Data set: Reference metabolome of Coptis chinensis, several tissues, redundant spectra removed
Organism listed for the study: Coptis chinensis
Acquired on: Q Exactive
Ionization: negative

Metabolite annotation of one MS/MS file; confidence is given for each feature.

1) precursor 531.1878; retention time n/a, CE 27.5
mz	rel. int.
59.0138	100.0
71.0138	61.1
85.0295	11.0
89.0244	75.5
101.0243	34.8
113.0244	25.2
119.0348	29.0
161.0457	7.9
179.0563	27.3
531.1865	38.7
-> Formula C27H32O11 ([M-H]-), rings plus double bonds: 12. No structure assigned.
Fragment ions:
- m/z 531.1865 C27H31O11- precursor
- m/z 179.0563 C6H11O6-
- m/z 161.0457 C6H9O5-
- m/z 119.0348 C4H7O4-
- m/z 113.0244 C5H5O3-
- m/z 101.0243 C4H5O3-
- m/z 89.0244 C3H5O3-
- m/z 85.0295 C4H5O2-
- m/z 71.0138 C3H3O2-
- m/z 59.0138 C2H3O2-

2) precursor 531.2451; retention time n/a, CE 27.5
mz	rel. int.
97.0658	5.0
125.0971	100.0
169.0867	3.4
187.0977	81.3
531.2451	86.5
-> The ion is best explained as C25H39O12-.
Fragment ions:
- m/z 531.2451 C25H39O12- precursor
- m/z 187.0977 C9H15O4-
- m/z 125.0971 C8H13O-
- m/z 97.0658 C6H9O-

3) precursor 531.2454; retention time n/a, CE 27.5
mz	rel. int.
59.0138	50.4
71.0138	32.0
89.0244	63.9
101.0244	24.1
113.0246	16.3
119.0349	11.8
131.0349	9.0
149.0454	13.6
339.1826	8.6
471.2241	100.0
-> Tentative composition C25H39O12-.
Fragment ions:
- m/z 471.2241 C23H35O10- loss of C2H4O2
- m/z 339.1826 C18H27O6-
- m/z 149.0454 C5H9O5-
- m/z 131.0349 C5H7O4-
- m/z 119.0349 C4H7O4-
- m/z 113.0246 C5H5O3-
- m/z 101.0244 C4H5O3-
- m/z 89.0244 C3H5O3-
- m/z 71.0138 C3H3O2-
- m/z 59.0138 C2H3O2-

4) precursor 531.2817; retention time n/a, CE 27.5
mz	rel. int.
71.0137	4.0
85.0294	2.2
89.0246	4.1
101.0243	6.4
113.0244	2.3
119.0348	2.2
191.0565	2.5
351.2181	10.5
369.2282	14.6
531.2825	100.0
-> Ion C26H43O11-, likely [M-H]- of C26H44O11; structure open. Class: Prenol lipids.
Fragment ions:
- m/z 531.2825 C26H43O11- precursor
- m/z 369.2282 C20H33O6-
- m/z 351.2181 C20H31O5-
- m/z 191.0565 C7H11O6-
- m/z 119.0348 C4H7O4-
- m/z 113.0244 C5H5O3-
- m/z 101.0243 C4H5O3-
- m/z 89.0246 C3H5O3-
- m/z 85.0294 C4H5O2-
- m/z 71.0137 C3H3O2-
Chance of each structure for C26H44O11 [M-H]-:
- CC1(C(O)COC2OC(CO)C(O)C(O)C2O)CCC2C3(C)CCCC(C)(C(=O)O)C3CC(O)C2(O)C1 0.26
- CC12CCC(O)C(CO)(COC3OC(CO)C(O)C(O)C3O)C1CCC13CC(CCC21)C(O)(CO)C3O 0.11
- CC1(OC2OC(CO)C(O)C(O)C2O)CC23CC(O)C4(O)C(CC(O)C4(C)C)C(C)(O)C2CCC1C3O 0.05
- CC1(C(=O)O)CCCC2(C)C1CCC1(O)C(O)C(C)(C(O)COC3OC(CO)C(O)C(O)C3O)CCC21 (in silico) 0.05
- not listed 0.53

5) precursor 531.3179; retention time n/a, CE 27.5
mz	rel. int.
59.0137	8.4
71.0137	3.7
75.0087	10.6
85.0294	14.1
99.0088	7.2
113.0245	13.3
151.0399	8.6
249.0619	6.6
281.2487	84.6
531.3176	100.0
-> Composition C27H47O10-; not identified further.
Fragment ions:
- m/z 531.3176 C27H47O10- precursor
- m/z 281.2487 C18H33O2-
- m/z 249.0619 C9H13O8-
- m/z 151.0399 C8H7O3-
- m/z 113.0245 C5H5O3-
- m/z 99.0088 C4H3O3-
- m/z 85.0294 C4H5O2-
- m/z 75.0087 C2H3O3-
- m/z 71.0137 C3H3O2-
- m/z 59.0137 C2H3O2-

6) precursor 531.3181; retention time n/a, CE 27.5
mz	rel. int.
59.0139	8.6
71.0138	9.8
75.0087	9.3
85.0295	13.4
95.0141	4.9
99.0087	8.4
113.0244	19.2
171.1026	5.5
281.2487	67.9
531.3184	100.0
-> Ion C27H47O10-, likely [M-H]- of C27H48O10; structure open.
Fragment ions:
- m/z 531.3184 C27H47O10- precursor
- m/z 281.2487 C18H33O2-
- m/z 171.1026 C9H15O3-
- m/z 113.0244 C5H5O3-
- m/z 99.0087 C4H3O3-
- m/z 95.0141 C5H3O2-
- m/z 85.0295 C4H5O2-
- m/z 75.0087 C2H3O3-
- m/z 71.0138 C3H3O2-
- m/z 59.0139 C2H3O2-
Chance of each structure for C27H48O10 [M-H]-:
- CCCCCCCCC=CCCCCCCCC(=O)OCC(O)COC1OC(C(=O)O)C(O)C(O)C1O (in silico) 0.08
- CCCCCCCCC=CCCCCCCCC(=O)OCC(CO)OC1OC(C(=O)O)C(O)C(O)C1O (in silico) 0.05
- CCCCCCCCC=CCCCCCCCC(=O)OC(CO)COC1OC(C(=O)O)C(O)C(O)C1O (in silico) 0.04
- not listed 0.83

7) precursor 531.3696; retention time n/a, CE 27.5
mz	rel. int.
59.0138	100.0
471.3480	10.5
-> Composition C32H51O6-; not identified further.
Fragment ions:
- m/z 471.3480 C30H47O4- loss of C2H4O2
- m/z 59.0138 C2H3O2-

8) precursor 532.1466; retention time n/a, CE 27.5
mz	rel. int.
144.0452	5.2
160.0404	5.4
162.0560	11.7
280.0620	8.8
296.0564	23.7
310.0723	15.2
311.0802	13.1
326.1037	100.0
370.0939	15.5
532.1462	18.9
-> Ion C25H26NO12-, likely [M-H]- of C25H27NO12; structure open.
Fragment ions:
- m/z 532.1462 C25H26NO12- precursor
- m/z 370.0939 C19H16NO7-
- m/z 326.1037 C18H16NO5-
- m/z 311.0802 C17H13NO5-•
- m/z 310.0723 C17H12NO5-
- m/z 296.0564 C16H10NO5-
- m/z 280.0620 C16H10NO4-
- m/z 162.0560 C9H8NO2-
- m/z 160.0404 C9H6NO2-
- m/z 144.0452 C9H6NO-

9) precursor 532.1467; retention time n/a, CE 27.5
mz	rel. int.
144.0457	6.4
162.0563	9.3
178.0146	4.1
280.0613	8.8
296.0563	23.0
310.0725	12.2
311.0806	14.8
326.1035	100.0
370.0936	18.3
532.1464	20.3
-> Ion C25H26NO12-, likely [M-H]- of C25H27NO12; structure open.
Fragment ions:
- m/z 532.1464 C25H26NO12- precursor
- m/z 370.0936 C19H16NO7-
- m/z 326.1035 C18H16NO5-
- m/z 311.0806 C17H13NO5-•
- m/z 310.0725 C17H12NO5-
- m/z 296.0563 C16H10NO5-
- m/z 280.0613 C16H10NO4-
- m/z 162.0563 C9H8NO2-
- m/z 144.0457 C9H6NO-

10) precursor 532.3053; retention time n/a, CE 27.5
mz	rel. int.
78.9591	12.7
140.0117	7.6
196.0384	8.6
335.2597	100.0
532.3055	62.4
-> Ion C26H47NO8P-, likely [M-H]- of C26H48NO8P; structure open. Class: Glycerophospholipids.
Fragment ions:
- m/z 532.3055 C26H47NO8P- precursor
- m/z 335.2597 C21H35O3-
- m/z 196.0384 C5H11NO5P-
- m/z 140.0117 C2H7NO4P-
- m/z 78.9591 O3P-
Chance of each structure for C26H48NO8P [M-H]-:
- CCCCCc1cc(C)c(CCCCCCCCCCC(=O)OCC(O)COP(=O)(O)OCCN)o1 (in silico) 0.12
- CCCCCc1cc(C)c(CCCCCCCCCCC(=O)OC(CO)COP(=O)(O)OCCN)o1 (in silico) 0.04
- not listed 0.84

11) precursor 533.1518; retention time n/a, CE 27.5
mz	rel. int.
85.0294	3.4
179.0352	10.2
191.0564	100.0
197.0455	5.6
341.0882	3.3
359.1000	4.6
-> Composition C22H29O15-; not identified further.
Fragment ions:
- m/z 359.1000 C15H19O10-
- m/z 197.0455 C9H9O5-
- m/z 191.0564 C7H11O6-
- m/z 179.0352 C9H7O4-

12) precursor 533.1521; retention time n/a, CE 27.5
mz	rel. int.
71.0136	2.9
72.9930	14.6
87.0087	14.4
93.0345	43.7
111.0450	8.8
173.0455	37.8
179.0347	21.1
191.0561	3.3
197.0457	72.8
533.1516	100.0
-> Tentative composition C22H29O15-.
Fragment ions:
- m/z 533.1516 C22H29O15- precursor
- m/z 197.0457 C9H9O5-
- m/z 191.0561 C7H11O6-
- m/z 179.0347 C9H7O4-
- m/z 173.0455 C7H9O5-
- m/z 111.0450 C6H7O2-
- m/z 93.0345 C6H5O-
- m/z 87.0087 C3H3O3-
- m/z 72.9930 C2HO3-
